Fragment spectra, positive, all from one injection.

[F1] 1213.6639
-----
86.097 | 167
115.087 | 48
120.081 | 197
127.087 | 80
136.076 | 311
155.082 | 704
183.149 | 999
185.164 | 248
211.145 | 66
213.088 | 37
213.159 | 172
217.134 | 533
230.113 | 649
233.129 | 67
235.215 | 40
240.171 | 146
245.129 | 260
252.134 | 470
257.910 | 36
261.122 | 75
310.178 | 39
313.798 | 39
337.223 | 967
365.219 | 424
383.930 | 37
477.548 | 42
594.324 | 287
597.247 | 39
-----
Composition C61H89N12O14+; not identified further. Confidence 0.98. Observed at 3.1 min.
Annotated peaks: 252.134 = C12H18N3O3+; 245.129 = C14H17N2O2+; 240.171 = C12H22N3O2+; 233.129 = C13H17N2O2+; 230.113 = C9H16N3O4+; 217.134 = C13H17N2O+; 213.159 = C11H21N2O2+; 211.145 = C11H19N2O2+; 185.164 = C10H21N2O+; 183.149 = C10H19N2O+; 155.082 = C7H11N2O2+; 136.076 = C8H10NO+; 127.087 = C6H11N2O+; 120.081 = C8H10N+; 115.087 = C5H11N2O+; 86.097 = C5H12N+

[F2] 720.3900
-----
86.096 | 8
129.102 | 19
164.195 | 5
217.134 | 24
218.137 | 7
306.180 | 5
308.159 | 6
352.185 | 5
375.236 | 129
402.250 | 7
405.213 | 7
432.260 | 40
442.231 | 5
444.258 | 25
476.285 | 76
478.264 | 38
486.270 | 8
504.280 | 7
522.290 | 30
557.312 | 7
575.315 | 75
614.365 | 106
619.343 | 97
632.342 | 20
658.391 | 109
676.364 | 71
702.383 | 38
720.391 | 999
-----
C32H55N7NaO10+; most likely C32H55N7O10 as [M+Na]+. No structure assigned. Likely class: Polypeptides. Confidence 0.95. Observed at 2.0 min.
Annotated peaks: 720.391 = C32H55N7NaO10+ precursor; 702.383 = C32H53N7NaO9+ (H2O lost); 676.364 = C30H51N7NaO9+ (C2H4O lost); 658.391 = C31H53N7NaO7+ (CH2O3 lost); 632.342 = C30H46N7O8+ (C2H9NaO2 lost); 575.315 = C26H44N6NaO7+; 217.134 = C13H17N2O+; 129.102 = C6H13N2O+; 86.096 = C5H12N+

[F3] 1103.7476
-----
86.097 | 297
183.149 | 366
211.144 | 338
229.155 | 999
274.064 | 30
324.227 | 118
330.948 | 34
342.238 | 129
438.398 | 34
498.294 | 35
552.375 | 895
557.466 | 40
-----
Composition C56H99N10O12+; not identified further. Confidence 0.95. Observed at 3.1 min.
Annotated peaks: 342.238 = C17H32N3O4+; 229.155 = C11H21N2O3+; 211.144 = C11H19N2O2+; 183.149 = C10H19N2O+; 86.097 = C5H12N+

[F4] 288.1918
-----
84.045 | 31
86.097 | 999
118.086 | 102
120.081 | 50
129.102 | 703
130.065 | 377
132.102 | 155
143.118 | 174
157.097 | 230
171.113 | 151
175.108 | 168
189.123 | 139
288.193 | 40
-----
C13H26N3O4+; most likely C13H25N3O4 as [M+H]+. No structure assigned. Confidence 0.99. Observed at 1.8 min.
Possible structures for C13H25N3O4 [M+H]+ (probability): 0.10 Gly-Val-Leu, CC(C)CC(NC(=O)C(NC(=O)CN)C(C)C)C(=O)O; 0.08 Gly-Leu-Val, CC(C)CC(NC(=O)CN)C(=O)NC(C(=O)O)C(C)C; 0.07 Leu-Gly-Val, CC(C)CC(N)C(=O)NCC(=O)NC(C(=O)O)C(C)C; 0.06 Gly-Ile-Val, CCC(C)C(NC(=O)CN)C(=O)NC(C(=O)O)C(C)C; 0.05 Gly-Val-Ile, CCC(C)C(NC(=O)C(NC(=O)CN)C(C)C)C(=O)O; 0.64 none of these
Annotated peaks: 288.193 = C13H26N3O4+ precursor; 189.123 = C8H17N2O3+ (C5H9NO lost); 175.108 = C7H15N2O3+; 171.113 = C8H15N2O2+; 157.097 = C7H13N2O2+; 143.118 = C7H15N2O+; 132.102 = C6H14NO2+; 130.065 = C9H8N+; 129.102 = C6H13N2O+; 120.081 = C8H10N+; 118.086 = C5H12NO2+; 86.097 = C5H12N+

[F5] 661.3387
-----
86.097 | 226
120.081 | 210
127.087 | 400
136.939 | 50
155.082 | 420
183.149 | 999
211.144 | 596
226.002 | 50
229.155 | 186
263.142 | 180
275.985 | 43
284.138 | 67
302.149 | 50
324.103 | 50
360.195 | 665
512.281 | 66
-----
C32H49N6O7S+; most likely C32H48N6O7S as [M+H]+. No structure assigned. Likely class: Polypeptides. Confidence 0.95. Observed at 3.0 min.
Possible structures for C32H48N6O7S [M+H]+ (probability): 0.16 CSCCC(NC(=O)C(CC(C)C)NC(=O)C1CCCN1C(=O)C(Cc1ccccc1)NC(=O)C1CCCN1C(=O)CN)C(=O)O (in silico); 0.05 CCC(C)C(NC(=O)C1CCCN1C(=O)C(Cc1ccccc1)NC(=O)C1CCCN1C(=O)CN)C(=O)NC(CCSC)C(=O)O (in silico); 0.79 none of these
Annotated peaks: 324.103 = C22H14NO2+; 229.155 = C11H21N2O3+; 226.002 = C5H8NO7S+; 211.144 = C11H19N2O2+; 183.149 = C10H19N2O+; 155.082 = C7H11N2O2+; 127.087 = C6H11N2O+; 120.081 = C8H10N+; 86.097 = C5H12N+

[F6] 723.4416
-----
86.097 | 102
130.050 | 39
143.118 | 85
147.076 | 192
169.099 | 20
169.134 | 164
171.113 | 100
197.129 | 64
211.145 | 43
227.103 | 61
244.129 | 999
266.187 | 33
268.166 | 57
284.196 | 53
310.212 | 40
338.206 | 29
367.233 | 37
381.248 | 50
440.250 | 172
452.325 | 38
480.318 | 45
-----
C34H59N8O9+; most likely C34H58N8O9 as [M+H]+. No structure assigned. Confidence 0.95. Observed at 2.4 min.
Annotated peaks: 440.250 = C20H34N5O6+; 381.248 = C18H37O8+; 310.212 = C16H28N3O3+; 284.196 = C14H26N3O3+; 268.166 = C13H22N3O3+; 244.129 = C10H18N3O4+; 227.103 = C10H15N2O4+; 211.145 = C11H19N2O2+; 197.129 = C10H17N2O2+; 171.113 = C8H15N2O2+; 169.134 = C9H17N2O+; 147.076 = C5H11N2O3+; 143.118 = C7H15N2O+; 86.097 = C5H12N+

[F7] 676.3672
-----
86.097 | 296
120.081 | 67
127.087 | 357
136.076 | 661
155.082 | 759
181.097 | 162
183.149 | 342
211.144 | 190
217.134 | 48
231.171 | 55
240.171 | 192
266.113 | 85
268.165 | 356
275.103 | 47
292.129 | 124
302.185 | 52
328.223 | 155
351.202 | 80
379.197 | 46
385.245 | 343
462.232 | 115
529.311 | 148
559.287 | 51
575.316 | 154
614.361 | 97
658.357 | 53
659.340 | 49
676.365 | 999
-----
C32H50N7O9+; most likely C32H49N7O9 as [M+H]+. No structure assigned. Likely class: Carboxylic acids and derivatives. Confidence 0.99. Observed at 2.3 min.
Possible structures for C32H49N7O9 [M+H]+ (probability): 0.11 CC(C)CC(NC(=O)C1CCCN1C(=O)CNC(=O)C(CCC(N)=O)NC(=O)C(N)Cc1ccc(O)cc1)C(=O)NC(C(=O)O)C(C)C (in silico); 0.89 none of these
Annotated peaks: 676.365 = C32H50N7O9+ precursor; 659.340 = C32H47N6O9+ (NH3 lost); 658.357 = C32H48N7O8+ (H2O lost); 559.287 = C27H39N6O7+; 462.232 = C17H32N7O8+; 328.223 = C16H30N3O4+; 292.129 = C14H18N3O4+; 275.103 = C14H15N2O4+; 268.165 = C13H22N3O3+; 266.113 = C12H16N3O4+; 240.171 = C12H22N3O2+; 231.171 = C11H23N2O3+; 217.134 = C13H17N2O+; 211.144 = C11H19N2O2+; 183.149 = C10H19N2O+; 181.097 = C9H13N2O2+; 155.082 = C7H11N2O2+; 136.076 = C8H10NO+; 127.087 = C6H11N2O+; 120.081 = C8H10N+; 86.097 = C5H12N+

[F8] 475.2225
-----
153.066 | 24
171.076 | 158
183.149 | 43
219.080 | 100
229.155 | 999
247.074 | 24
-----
Composition C20H35N4O7S+; not identified further. Confidence 1.00. Observed at 2.3 min.
Annotated peaks: 229.155 = C11H21N2O3+; 183.149 = C10H19N2O+; 171.076 = C7H11N2O3+

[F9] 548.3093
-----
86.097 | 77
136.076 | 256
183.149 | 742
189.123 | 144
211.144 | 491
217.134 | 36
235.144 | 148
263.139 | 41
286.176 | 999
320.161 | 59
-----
C27H42N5O7+; most likely C27H41N5O7 as [M+H]+. No structure assigned. Likely class: Polypeptides. Confidence 1.00. Observed at 2.2 min.
Possible structures for C27H41N5O7 [M+H]+ (probability): 0.06 CC(C)CC(NC(=O)C1CCCN1C(=O)C(NC(=O)C(N)Cc1ccc(O)cc1)C(C)C)C(=O)NCC(=O)O (in silico); 0.05 CCC(C)C(NC(=O)C1CCCN1C(=O)C(NC(=O)C(N)Cc1ccc(O)cc1)C(C)C)C(=O)NCC(=O)O (in silico); 0.89 none of these
Annotated peaks: 320.161 = C16H22N3O4+; 286.176 = C13H24N3O4+; 263.139 = C14H19N2O3+; 235.144 = C13H19N2O2+; 211.144 = C11H19N2O2+; 189.123 = C8H17N2O3+; 183.149 = C10H19N2O+; 136.076 = C8H10NO+; 86.097 = C5H12N+

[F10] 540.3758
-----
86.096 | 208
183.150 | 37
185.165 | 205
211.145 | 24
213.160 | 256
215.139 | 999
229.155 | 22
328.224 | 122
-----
C27H50N5O6+; most likely C27H49N5O6 as [M+H]+. No structure assigned. Likely class: Polypeptides. Confidence 0.96. Observed at 2.9 min.
Annotated peaks: 328.224 = C16H30N3O4+; 215.139 = C10H19N2O3+; 213.160 = C11H21N2O2+; 185.165 = C10H21N2O+; 86.096 = C5H12N+

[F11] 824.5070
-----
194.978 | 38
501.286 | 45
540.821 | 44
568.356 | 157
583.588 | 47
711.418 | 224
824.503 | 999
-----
Unassigned. Observed at 3.2 min.

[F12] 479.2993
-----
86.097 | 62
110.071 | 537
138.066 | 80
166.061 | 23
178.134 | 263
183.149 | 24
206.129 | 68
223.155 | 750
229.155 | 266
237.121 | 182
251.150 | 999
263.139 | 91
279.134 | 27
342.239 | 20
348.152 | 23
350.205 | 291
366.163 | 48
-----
C23H39N6O5+; most likely C23H38N6O5 as [M+H]+. No structure assigned. Likely class: Polypeptides. Confidence 0.90. Observed at 2.1 min.
Possible structures for C23H38N6O5 [M+H]+ (probability): 0.11 CC(C)CC(NC(=O)C1CCCN1C(=O)C(CC(C)C)NC(=O)C(N)Cc1cnc[nH]1)C(=O)O (in silico); 0.89 none of these
Annotated peaks: 350.205 = C16H26N6O3+•; 263.139 = C14H19N2O3+; 251.150 = C12H19N4O2+; 237.121 = C10H15N5O2+•; 229.155 = C11H21N2O3+; 223.155 = C11H19N4O+; 206.129 = C11H16N3O+; 178.134 = C10H16N3+; 138.066 = C6H8N3O+; 110.071 = C5H8N3+; 86.097 = C5H12N+

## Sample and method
The study covers: Pseudomonas, Bacillus
Acquired on: Q Exactive
Time: 24 hours
Dataset: Pseud Bac timecourse
